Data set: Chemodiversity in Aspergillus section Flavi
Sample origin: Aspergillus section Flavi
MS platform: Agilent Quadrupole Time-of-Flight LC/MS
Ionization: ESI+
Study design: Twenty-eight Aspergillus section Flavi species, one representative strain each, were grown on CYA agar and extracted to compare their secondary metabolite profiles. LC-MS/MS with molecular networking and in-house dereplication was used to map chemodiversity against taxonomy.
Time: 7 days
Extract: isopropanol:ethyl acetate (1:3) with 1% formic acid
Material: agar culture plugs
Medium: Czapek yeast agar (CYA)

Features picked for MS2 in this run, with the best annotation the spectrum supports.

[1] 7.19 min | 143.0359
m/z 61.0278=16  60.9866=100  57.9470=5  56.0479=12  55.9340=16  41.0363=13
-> Not annotated.

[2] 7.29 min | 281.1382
m/z 281.1389=38 [C15H21O5+ precursor]  263.1273=15 [C15H19O4+]  245.1171=70 [C15H17O3+]  235.1317=24 [C14H19O3+]  227.1051=18 [C15H15O2+]  217.1220=100 [C14H17O2+]  203.1065=9 [C13H15O2+]  203.0703=26 [C12H11O3+]  201.1257=8  199.1117=23 [C14H15O+]  189.1275=40 [C13H17O+]  171.1159=30 [C13H15+]  161.1304=9  159.0799=9 [C11H11O+]
-> Likely formula C15H20O5 ([M+H]+, ion C15H21O5+). Class: Prenol lipids.
Ranked candidates for C15H20O5 [M+H]+: Koningic acid, CC(C)C1CCC2(CO2)C2C(=O)OCC(C(=O)O)=CC12, p=0.46; CC(C)C1CCC2=C(C(=O)OC2)C1C=C(CO)C(=O)O, p=0.30; Flakinin A, CC(C)C1C(O)C2OC(=O)C3CC4OC(=O)C1C4C32C, p=0.04; something else, p=0.20

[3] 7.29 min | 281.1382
m/z 217.1219=100 [C14H17O2+]  203.0707=48 [C12H11O3+]  199.1122=70 [C14H15O+]  189.1265=53 [C13H17O+]  175.0753=45 [C11H11O2+]  171.1157=60 [C13H15+]  161.1314=44 [C12H17+]  159.1156=95 [C12H15+]  157.1021=37  156.0933=36 [C12H12+•]  143.0854=57 [C11H11+]  131.0853=47 [C10H11+]  129.0693=60 [C10H9+]  91.0538=38 [C7H7+]
-> Likely formula C15H20O5 ([M+H]+, ion C15H21O5+). Class: Prenol lipids.
Ranked candidates for C15H20O5 [M+H]+: Koningic acid, CC(C)C1CCC2(CO2)C2C(=O)OCC(C(=O)O)=CC12, p=0.25; CC(C)C1CCC2=C(C(=O)OC2)C1C=C(CO)C(=O)O, p=0.15; aspergilloid C, CC(C)C1CCC(C(=O)O)C2C(=O)CC(C(=O)O)=CC12, p=0.05; something else, p=0.55

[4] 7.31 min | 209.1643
m/z 209.1650=61 [C12H21N2O+ precursor]  167.1181=100 [C9H15N2O+]  166.1095=15 [C9H14N2O+•]  153.1017=9 [C8H13N2O+]  138.0789=13 [C7H10N2O+•]  137.0708=19 [C7H9N2O+]
-> Likely formula C12H20N2O ([M+H]+, ion C12H21N2O+).
Ranked candidates for C12H20N2O [M+H]+: Deoxyaspergillic acid, CCC(C)c1cnc(CC(C)C)c(=O)[nH]1, p=0.33; Flavacol, CC(C)Cc1cnc(CC(C)C)c(=O)[nH]1, p=0.19; 3,6-Di-sec-butyl-2(1H)-pyrazinone, CCC(C)c1cnc(C(C)CC)c(=O)[nH]1, p=0.05; something else, p=0.43

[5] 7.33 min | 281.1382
m/z 281.1384=36 [C15H21O5+ precursor]  263.1281=18 [C15H19O4+]  245.1176=60 [C15H17O3+]  235.1326=15 [C14H19O3+]  227.1062=13 [C15H15O2+]  217.1225=100 [C14H17O2+]  203.0705=30 [C12H11O3+]  199.1116=23 [C14H15O+]  189.1273=30 [C13H17O+]  173.1330=8 [C13H17+]  171.1163=27 [C13H15+]  161.1324=18 [C12H17+]  147.0806=12 [C10H11O+]  131.0851=12 [C10H11+]
-> Likely formula C15H20O5 ([M+H]+, ion C15H21O5+). Class: Prenol lipids.
Ranked candidates for C15H20O5 [M+H]+: Koningic acid, CC(C)C1CCC2(CO2)C2C(=O)OCC(C(=O)O)=CC12, p=0.46; CC(C)C1CCC2=C(C(=O)OC2)C1C=C(CO)C(=O)O, p=0.30; Flakinin A, CC(C)C1C(O)C2OC(=O)C3CC4OC(=O)C1C4C32C, p=0.04; something else, p=0.20

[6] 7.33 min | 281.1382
m/z 217.1221=56 [C14H17O2+]  203.0704=26 [C12H11O3+]  199.1121=35 [C14H15O+]  189.1274=57 [C13H17O+]  175.0755=32 [C11H11O2+]  171.1166=100 [C13H15+]  161.1320=43 [C12H17+]  147.0802=28 [C10H11O+]  145.1013=24 [C11H13+]  143.0856=31 [C11H11+]  131.0853=51 [C10H11+]  129.0697=32 [C10H9+]  119.0850=26 [C9H11+]  105.0691=30 [C8H9+]
-> Likely formula C15H20O5 ([M+H]+, ion C15H21O5+). Class: Prenol lipids.
Ranked candidates for C15H20O5 [M+H]+: Koningic acid, CC(C)C1CCC2(CO2)C2C(=O)OCC(C(=O)O)=CC12, p=0.25; CC(C)C1CCC2=C(C(=O)OC2)C1C=C(CO)C(=O)O, p=0.15; aspergilloid C, CC(C)C1CCC(C(=O)O)C2C(=O)CC(C(=O)O)=CC12, p=0.05; something else, p=0.55

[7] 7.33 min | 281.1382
m/z 156.0930=21 [C12H12+•]  143.0859=21 [C11H11+]  131.0853=19 [C10H11+]  129.0697=38 [C10H9+]  128.0616=32 [C10H8+•]  119.0850=29 [C9H11+]  117.0696=36 [C9H9+]  115.0540=26 [C9H7+]  105.0695=43 [C8H9+]  91.0542=100 [C7H7+]  79.0541=40 [C6H7+]  77.0381=21 [C6H5+]  67.0538=24 [C5H7+]  55.0541=23 [C4H7+]
-> Likely formula C15H20O5 ([M+H]+, ion C15H21O5+). Class: Prenol lipids.
Ranked candidates for C15H20O5 [M+H]+: Artemisitene, C=C1C(=O)OC2OC3(C)CCC4C(C)CCC1C24OO3, p=0.35; something else, p=0.65

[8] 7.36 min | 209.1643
m/z 209.1650=51 [C12H21N2O+ precursor]  167.1178=100 [C9H15N2O+]  166.1090=27 [C9H14N2O+•]  138.0786=18 [C7H10N2O+•]  137.0706=21 [C7H9N2O+]
-> Likely formula C12H20N2O ([M+H]+, ion C12H21N2O+).
Ranked candidates for C12H20N2O [M+H]+: Deoxyaspergillic acid, CCC(C)c1cnc(CC(C)C)c(=O)[nH]1, p=0.33; Flavacol, CC(C)Cc1cnc(CC(C)C)c(=O)[nH]1, p=0.19; 3,6-Di-sec-butyl-2(1H)-pyrazinone, CCC(C)c1cnc(C(C)CC)c(=O)[nH]1, p=0.05; something else, p=0.43

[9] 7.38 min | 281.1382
m/z 217.1220=48 [C14H17O2+]  203.0687=24  199.1119=57 [C14H15O+]  189.1271=48 [C13H17O+]  175.0757=23 [C11H11O2+]  171.1164=100 [C13H15+]  161.1319=36 [C12H17+]  159.1165=40 [C12H15+]  147.0802=22 [C10H11O+]  143.0860=31 [C11H11+]  131.0858=31 [C10H11+]  129.0699=53 [C10H9+]  119.0847=22 [C9H11+]  105.0692=31 [C8H9+]
-> Likely formula C15H20O5 ([M+H]+, ion C15H21O5+). Class: Prenol lipids.
Ranked candidates for C15H20O5 [M+H]+: Koningic acid, CC(C)C1CCC2(CO2)C2C(=O)OCC(C(=O)O)=CC12, p=0.25; CC(C)C1CCC2=C(C(=O)OC2)C1C=C(CO)C(=O)O, p=0.15; aspergilloid C, CC(C)C1CCC(C(=O)O)C2C(=O)CC(C(=O)O)=CC12, p=0.05; something else, p=0.55

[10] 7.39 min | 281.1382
m/z 156.0924=42 [C12H12+•]  141.0689=49 [C11H9+]  131.0852=20 [C10H11+]  129.0701=68 [C10H9+]  128.0610=47 [C10H8+•]  117.0687=31 [C9H9+]  115.0531=23 [C9H7+]  105.0698=61 [C8H9+]  93.0691=23 [C7H9+]  91.0541=100 [C7H7+]  77.0386=22 [C6H5+]  67.0542=34 [C5H7+]  55.0543=24 [C4H7+]  43.0535=27 [C3H7+]
-> Likely formula C15H20O5 ([M+H]+, ion C15H21O5+). Class: Prenol lipids.
Ranked candidates for C15H20O5 [M+H]+: Artemisitene, C=C1C(=O)OC2OC3(C)CCC4C(C)CCC1C24OO3, p=0.35; something else, p=0.65

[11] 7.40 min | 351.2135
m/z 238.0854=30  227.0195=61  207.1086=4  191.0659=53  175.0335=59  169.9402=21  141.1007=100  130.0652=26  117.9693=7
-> No annotation.

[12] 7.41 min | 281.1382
m/z 281.1389=44 [C15H21O5+ precursor]  263.1277=33 [C15H19O4+]  245.1180=58 [C15H17O3+]  217.1220=100 [C14H17O2+]  203.0699=37 [C12H11O3+]  199.1113=40 [C14H15O+]  189.1274=70 [C13H17O+]  175.1116=25 [C12H15O+]  171.1172=50 [C13H15+]  161.1340=18  159.0810=23 [C11H11O+]  143.0856=19 [C11H11+]  135.1170=15 [C10H15+]  131.0848=25 [C10H11+]
-> Likely formula C15H20O5 ([M+H]+, ion C15H21O5+). Class: Prenol lipids.
Ranked candidates for C15H20O5 [M+H]+: Koningic acid, CC(C)C1CCC2(CO2)C2C(=O)OCC(C(=O)O)=CC12, p=0.46; CC(C)C1CCC2=C(C(=O)OC2)C1C=C(CO)C(=O)O, p=0.30; Flakinin A, CC(C)C1C(O)C2OC(=O)C3CC4OC(=O)C1C4C32C, p=0.04; something else, p=0.20

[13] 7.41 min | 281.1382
m/z 217.1219=54 [C14H17O2+]  199.1113=30 [C14H15O+]  189.1278=46 [C13H17O+]  177.0923=29  175.0755=50 [C11H11O2+]  171.1174=100 [C13H15+]  161.1312=56 [C12H17+]  159.1159=21 [C12H15+]  157.0999=40 [C12H13+]  133.0639=22 [C9H9O+]  117.0704=24 [C9H9+]  107.0858=21 [C8H11+]  105.0694=46 [C8H9+]  91.0538=31 [C7H7+]
-> Likely formula C15H20O5 ([M+H]+, ion C15H21O5+). Class: Prenol lipids.
Ranked candidates for C15H20O5 [M+H]+: Koningic acid, CC(C)C1CCC2(CO2)C2C(=O)OCC(C(=O)O)=CC12, p=0.25; CC(C)C1CCC2=C(C(=O)OC2)C1C=C(CO)C(=O)O, p=0.15; aspergilloid C, CC(C)C1CCC(C(=O)O)C2C(=O)CC(C(=O)O)=CC12, p=0.05; something else, p=0.55

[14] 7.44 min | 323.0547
m/z 323.0546=100 [C18H11O6+ precursor]  295.0606=26 [C17H11O5+]  281.0446=28 [C16H9O5+]  253.0484=19 [C15H9O4+]  249.0544=14 [C16H9O3+]  239.0699=9 [C15H11O3+]  225.0536=15 [C14H9O3+]  221.0591=11 [C15H9O2+]  211.0753=8  197.0587=20  187.0389=10 [C11H7O3+]  169.0640=8  141.0691=8  43.0168=8 [C2H3O+]
-> Composition C18H11O6+; not identified further.

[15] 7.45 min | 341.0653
m/z 323.0553=35 [C18H11O6+]  299.0539=85 [C16H11O6+]  281.0456=46  271.0613=45  231.0281=88 [C12H7O5+]  229.0480=63 [C13H9O4+]  225.0569=51  203.0335=55 [C11H7O4+]  201.0548=61 [C12H9O3+]  197.0602=46 [C13H9O2+]  189.0183=34  175.0390=30 [C10H7O3+]  165.0694=63 [C13H9+]  43.0171=100 [C2H3O+]
-> Likely formula C18H12O7 ([M+H]+, ion C18H13O7+).

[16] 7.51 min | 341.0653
m/z 323.0546=34 [C18H11O6+]  300.0578=8  299.0544=100 [C16H11O6+]  257.0412=4  231.0278=5 [C12H7O5+]  203.0355=5  43.0171=17 [C2H3O+]
-> Likely formula C18H12O7 ([M+H]+, ion C18H13O7+).
Ranked candidates for C18H12O7 [M+H]+: Versicolorin B, O=C1c2cc(O)cc(O)c2C(=O)c2c1cc1c(c2O)C2CCOC2O1, p=0.26; something else, p=0.74

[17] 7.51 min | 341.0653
m/z 299.0528=64 [C16H11O6+]  281.0444=35 [C16H9O5+]  235.0400=38  229.0511=43  225.0528=31  203.0330=55 [C11H7O4+]  193.0640=34 [C14H9O+]  189.0174=33  183.0421=68  175.0387=69 [C10H7O3+]  173.0597=35 [C11H9O2+]  173.0192=38  115.0532=31 [C9H7+]  43.0169=100 [C2H3O+]
-> Likely formula C18H12O7 ([M+H]+, ion C18H13O7+).

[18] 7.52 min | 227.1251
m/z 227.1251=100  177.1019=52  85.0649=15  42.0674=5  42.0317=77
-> No confident match or formula.

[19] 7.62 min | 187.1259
m/z 142.0651=7  91.0536=8 [C7H7+]  88.0211=40 [C3H6NS+]  83.0855=5 [C6H11+]  72.9967=9  61.0105=6 [C2H5S+]  59.9902=9 [CH2NS+]  56.0481=6  55.0538=100 [C4H7+]  46.0646=33 [C2H8N+]  41.0383=8 [C3H5+]
-> Likely formula C9H18N2S ([M+H]+, ion C9H19N2S+).
Ranked candidates for C9H18N2S [M+H]+: 3-cyclohexyl-1,1-dimethylthiourea, CN(C)C(=S)NC1CCCCC1, p=0.24; something else, p=0.76

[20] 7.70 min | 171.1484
m/z 72.0441=56 [C3H6NO+]  60.9854=20  60.0296=13  57.0327=13 [C3H5O+]  55.0539=100 [C4H7+]  46.0648=60 [C2H8N+]  44.9622=8  41.0368=9
-> Likely formula C9H18N2O ([M+H]+, ion C9H19N2O+).
Ranked candidates for C9H18N2O [M+H]+: 3-Cyclohexyl-1,1-dimethylurea, CN(C)C(=O)NC1CCCCC1, p=0.28; something else, p=0.72

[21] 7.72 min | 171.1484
m/z 89.0707=42 [C3H9N2O+]  83.0852=32 [C6H11+]  72.0436=100 [C3H6NO+]  56.0577=6  55.0539=41 [C4H7+]  46.0646=47 [C2H8N+]
-> Composition C9H19N2O+; not identified further. Class: Organic carbonic acids and derivatives.

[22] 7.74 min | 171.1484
m/z 171.1488=100 [C9H19N2O+ precursor]  99.9442=6  94.9663=4  89.0707=58 [C3H9N2O+]  83.0855=18 [C6H11+]  72.0437=23 [C3H6NO+]  55.0532=11 [C4H7+]  46.0649=60 [C2H8N+]
-> Composition C9H19N2O+; not identified further. Class: Organic carbonic acids and derivatives.

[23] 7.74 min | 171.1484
m/z 171.1494=14 [C9H19N2O+ precursor]  89.0706=28 [C3H9N2O+]  83.0843=29  72.0441=68 [C3H6NO+]  55.0540=68 [C4H7+]  46.0647=100 [C2H8N+]  41.0378=4 [C3H5+]
-> Composition C9H19N2O+; not identified further.

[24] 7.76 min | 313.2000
m/z 135.0807=19 [C9H11O+]  133.0991=20  121.1012=32 [C9H13+]  119.0857=35 [C9H11+]  97.0635=31  95.0476=19  93.0688=55 [C7H9+]  91.0543=25 [C7H7+]  81.0696=100 [C6H9+]  69.0333=21 [C4H5O+]  67.0540=45 [C5H7+]  65.0381=13 [C5H5+]  55.0537=14 [C4H7+]  55.0180=27 [C3H3O+]
-> Composition C17H29O5+; not identified further.

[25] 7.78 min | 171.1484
m/z 128.0607=4  83.0833=6  72.0437=36 [C3H6NO+]  55.0536=100 [C4H7+]  46.0640=17  41.0378=9 [C3H5+]
-> Likely formula C9H18N2O ([M+H]+, ion C9H19N2O+).
Ranked candidates for C9H18N2O [M+H]+: 3-Cyclohexyl-1,1-dimethylurea, CN(C)C(=O)NC1CCCCC1, p=0.28; something else, p=0.72

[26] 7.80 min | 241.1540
m/z 241.1544=100 [C12H21N2O3+ precursor]  223.1426=12 [C12H19N2O2+]  206.1403=2 [C12H18N2O+•]  205.1317=4  181.1323=5 [C10H17N2O+]  178.9365=1  177.1351=12  169.0966=18 [C8H13N2O2+]  152.0933=1  137.0695=1  109.0388=4 [C5H5N2O+]  96.0795=3  93.0693=9 [C7H9+]  81.0442=4 [C4H5N2+]
-> Best ion formula, uncertain: C12H21N2O3+.
Ranked candidates for C12H20N2O3 [M+H]+: Neohydroxyaspergillic Acid, CC(C)Cc1ncc(C(O)C(C)C)n(O)c1=O, p=0.11; CCC(C)(O)c1cnc(CC(C)C)c(=O)n1O, p=0.07; something else, p=0.82

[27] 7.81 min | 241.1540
m/z 206.1414=74 [C12H18N2O+•]  177.1358=28  169.0968=71 [C8H13N2O2+]  163.0874=31  152.0936=31 [C8H12N2O+•]  137.0948=12  137.0702=100 [C7H9N2O+]  127.0486=18  124.0753=26 [C7H10NO+]  123.0926=20  109.0378=33  96.0814=12 [C6H10N+]  79.0538=23 [C6H7+]  73.0642=11 [C4H9O+]
-> Likely formula C12H20N2O3 ([M+H]+, ion C12H21N2O3+). Class: Diazines.
Ranked candidates for C12H20N2O3 [M+H]+: Neohydroxyaspergillic Acid, CC(C)Cc1ncc(C(O)C(C)C)n(O)c1=O, p=0.19; CCC(C)(O)c1cnc(CC(C)C)c(=O)n1O, p=0.16; something else, p=0.65

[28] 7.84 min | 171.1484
m/z 73.0486=22  72.0435=87 [C3H6NO+]  60.9874=22  55.0542=100 [C4H7+]  53.9379=6  46.0645=45 [C2H8N+]  44.0475=14  41.0376=16 [C3H5+]
-> Likely formula C9H18N2O ([M+H]+, ion C9H19N2O+).
Ranked candidates for C9H18N2O [M+H]+: 3-Cyclohexyl-1,1-dimethylurea, CN(C)C(=O)NC1CCCCC1, p=0.28; something else, p=0.72

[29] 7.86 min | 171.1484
m/z 72.0434=89 [C3H6NO+]  60.9857=21  55.0541=63 [C4H7+]  53.9380=15  46.0647=100 [C2H8N+]  41.0386=15 [C3H5+]
-> Likely formula C9H18N2O ([M+H]+, ion C9H19N2O+).
Ranked candidates for C9H18N2O [M+H]+: 3-Cyclohexyl-1,1-dimethylurea, CN(C)C(=O)NC1CCCCC1, p=0.28; something else, p=0.72

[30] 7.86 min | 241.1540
m/z 241.1521=30 [C12H21N2O3+ precursor]  223.1440=49 [C12H19N2O2+]  206.1408=45 [C12H18N2O+•]  191.1173=38 [C11H15N2O+]  177.1351=31  175.1214=13  169.0967=100 [C8H13N2O2+]  152.0942=61 [C8H12N2O+•]  151.0858=35 [C8H11N2O+]  137.0703=31 [C7H9N2O+]  135.0914=24 [C8H11N2+]  133.1022=25  95.0485=14 [C6H7O+]  81.0446=41 [C4H5N2+]
-> Likely formula C12H20N2O3 ([M+H]+, ion C12H21N2O3+). Class: Diazines.
Ranked candidates for C12H20N2O3 [M+H]+: CC(C)Cc1ncc(C(O)C(C)C)[n+]([O-])c1O, p=0.29; CCC(C)(O)c1cnc(CC(C)C)c(=O)n1O, p=0.14; something else, p=0.57

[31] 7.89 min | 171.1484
m/z 72.0439=91 [C3H6NO+]  60.9873=6  56.0128=21 [C2H2NO+]  55.0538=100 [C4H7+]  55.0283=8 [C2H3N2+]  46.0649=78 [C2H8N+]  44.0492=4 [C2H6N+]  41.0382=9 [C3H5+]
-> Likely formula C9H18N2O ([M+H]+, ion C9H19N2O+). Class: Organic carbonic acids and derivatives.
Ranked candidates for C9H18N2O [M+H]+: 3-Cyclohexyl-1,1-dimethylurea, CN(C)C(=O)NC1CCCCC1, p=0.28; something else, p=0.72

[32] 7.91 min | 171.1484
m/z 72.0434=63 [C3H6NO+]  60.9860=37  56.9647=11  56.0140=6  55.0539=100 [C4H7+]  46.0645=39 [C2H8N+]  41.0377=25 [C3H5+]
-> Likely formula C9H18N2O ([M+H]+, ion C9H19N2O+).
Ranked candidates for C9H18N2O [M+H]+: 3-Cyclohexyl-1,1-dimethylurea, CN(C)C(=O)NC1CCCCC1, p=0.28; something else, p=0.72

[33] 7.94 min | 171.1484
m/z 72.0434=51 [C3H6NO+]  70.9409=6  60.9852=14  55.0538=100 [C4H7+]  46.0645=48 [C2H8N+]
-> Likely formula C9H18N2O ([M+H]+, ion C9H19N2O+). Class: Organic carbonic acids and derivatives.
Ranked candidates for C9H18N2O [M+H]+: 3-Cyclohexyl-1,1-dimethylurea, CN(C)C(=O)NC1CCCCC1, p=0.28; something else, p=0.72
